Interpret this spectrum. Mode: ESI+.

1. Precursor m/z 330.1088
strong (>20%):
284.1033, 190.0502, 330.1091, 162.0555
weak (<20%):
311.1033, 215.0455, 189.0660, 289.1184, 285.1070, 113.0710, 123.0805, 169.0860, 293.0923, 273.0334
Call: Tentative composition C16H16N3O5+. RT 241 s.
Peaks:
- 113.0710: C5H9N2O+
- 123.0805: C8H11O+
- 162.0555: C9H8NO2+
- 189.0660: C10H9N2O2+
- 190.0502: C10H8NO3+
- 215.0455: C11H7N2O3+
- 284.1033: C15H14N3O3+ (loss of CH2O2)
- 330.1091: C16H16N3O5+ precursor

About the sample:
Organism: Streptomyces sp.
Acquired on: Q Exactive
Sample: extract: methanol; medium: ISP-2 agar; material: culture extract; method: C18 reversed phase, positive mode DDA, Q Exactive; time: 14 days
Study: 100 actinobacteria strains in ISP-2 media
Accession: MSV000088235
